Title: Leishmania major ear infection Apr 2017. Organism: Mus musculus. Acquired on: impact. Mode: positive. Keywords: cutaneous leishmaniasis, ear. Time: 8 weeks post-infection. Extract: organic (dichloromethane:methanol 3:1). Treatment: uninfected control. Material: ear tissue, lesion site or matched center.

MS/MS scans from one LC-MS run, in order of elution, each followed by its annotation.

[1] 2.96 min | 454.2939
major: 98.991,282.282 [C18H36NO+],313.276 [C19H37O3+]
minor: 81.075,83.093,85.109,95.093,109.106,136.937,154.946,155.013,184.080,239.240 [C16H31O+],257.251 [C16H33O2+],283.288,311.260 [C19H35O3+],314.279
Annotation: [M+H]+ of LPE 16:0, C21H44NO7P (rule-based lipid annotation).

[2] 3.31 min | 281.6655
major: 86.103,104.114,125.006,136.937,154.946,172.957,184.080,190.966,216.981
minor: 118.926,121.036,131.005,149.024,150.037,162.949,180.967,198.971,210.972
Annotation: No confident match or formula.

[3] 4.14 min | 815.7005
major: 184.078 [C12H10NO+]
minor: 86.103,125.006,185.081
Annotation: Likely formula C47H95N2O6P ([M+H]+, ion C47H96N2O6P+). Class: Sphingolipids.

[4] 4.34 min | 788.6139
major: 86.104,184.078 [C12H10NO+]
minor: 125.007,185.080
Annotation: Likely formula C44H86NO8P ([M+H]+, ion C44H87NO8P+).

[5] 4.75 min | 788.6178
major: 184.078 [C12H10NO+]
minor: 86.104,125.006,185.080
Annotation: Likely formula C44H86NO8P ([M+H]+, ion C44H87NO8P+).

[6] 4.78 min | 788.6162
major: 86.104,184.078 [C12H10NO+]
minor: 125.006,185.081,451.379 [C28H51O4+]
Annotation: Likely formula C44H86NO8P ([M+H]+, ion C44H87NO8P+).

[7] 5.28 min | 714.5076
major: 125.005,184.078 [C12H10NO+]
minor: 86.103
Annotation: Likely formula C39H72NO8P ([M+H]+, ion C39H73NO8P+).

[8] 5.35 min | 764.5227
major: 86.104,125.006,184.078 [C12H10NO+]
minor: 79.062,81.077,91.061,93.076,185.080,623.505,624.513 [C37H71NO4P+]
Annotation: Composition C43H75NO8P+; not identified further. Class: Glycerophospholipids.

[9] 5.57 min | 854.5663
major: 86.103,184.077 [C12H10NO+]
minor: 79.062,81.077,93.076,95.092,125.005,146.986 [C4H4O4P+],185.078,671.497,795.493 [C47H72O8P+]
Annotation: Likely formula C50H80NO8P ([M+H]+, ion C50H81NO8P+).

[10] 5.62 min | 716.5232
major: 81.077,86.104,95.093,184.078 [C12H10NO+],575.502 [C37H67O4+],576.507
minor: 83.093,91.062,93.078,97.107,98.990,104.115,125.006,135.122,185.084,239.238 [C16H31O+],308.295 [C20H38NO+],577.515
Annotation: Composition C39H75NO8P+; not identified further. Class: Glycerophospholipids.

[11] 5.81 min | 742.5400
major: 86.104,184.078 [C12H10NO+]
minor: 81.077,95.093,125.005,185.081,601.522 [C39H69O4+],602.522
Annotation: Composition C41H77NO8P+; not identified further.

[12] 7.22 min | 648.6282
major: 264.271 [C18H34N+]
minor: 82.071,96.088,97.109,250.256 [C17H32N+],252.272 [C17H34N+],262.257,265.277,282.279 [C18H36NO+],630.624 [C42H80NO2+]
Annotation: ceramide; Cer 18:1;O2/24:1; C42H81NO3; [M+H]+. Double-bond positions are not determined.

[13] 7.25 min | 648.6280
major: 82.073,264.271 [C18H34N+]
minor: 81.078,83.096,96.089,250.257,252.269 [C17H34N+],262.251,265.276,282.280 [C18H36NO+],631.618
Annotation: Level 3: Cer 18:1;O2/24:1 | C42H81NO3 | [M+H]+.

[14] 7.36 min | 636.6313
major: 250.256 [C17H32N+],310.313 [C20H40NO+]
minor: 82.074,83.091,95.093,107.092,123.122,125.095,212.246,236.242,251.260,252.268 [C17H34N+],264.271 [C18H34N+],265.276,268.265 [C17H34NO+],282.287,311.311
Annotation: Likely formula C41H81NO3 ([M+H]+, ion C41H82NO3+).

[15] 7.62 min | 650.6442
major: 82.072,236.240 [C16H30N+],250.256 [C17H32N+],264.272 [C18H34N+]
minor: 81.063,83.092,95.092,96.087,224.243,238.260,251.256,252.264,254.253,265.273,282.283,632.635 [C42H82NO2+],647.433,650.648 [C42H84NO3+ (precursor)]
Annotation: Level 3: Cer 42:1;O2 | C42H83NO3 | [M+H]+.

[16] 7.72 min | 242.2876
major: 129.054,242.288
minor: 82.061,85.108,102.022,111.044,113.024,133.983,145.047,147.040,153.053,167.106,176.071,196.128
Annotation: Not annotated.

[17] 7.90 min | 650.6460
major: 82.073,236.241,250.257,264.272 [C18H34N+]
minor: 79.062,81.077,83.095,95.093,96.088,121.107,237.246,238.256 [C16H32N+],252.273,265.277,266.285 [C18H36N+],282.282 [C18H36NO+],632.634 [C42H82NO2+],634.650
Annotation: Lipid: Cer 42:1;O2 (C42H83NO3, [M+H]+).

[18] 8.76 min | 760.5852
major: 86.104,184.077 [C12H10NO+]
minor: 125.005,185.081
Annotation: Likely formula C42H82NO8P ([M+H]+, ion C42H83NO8P+).
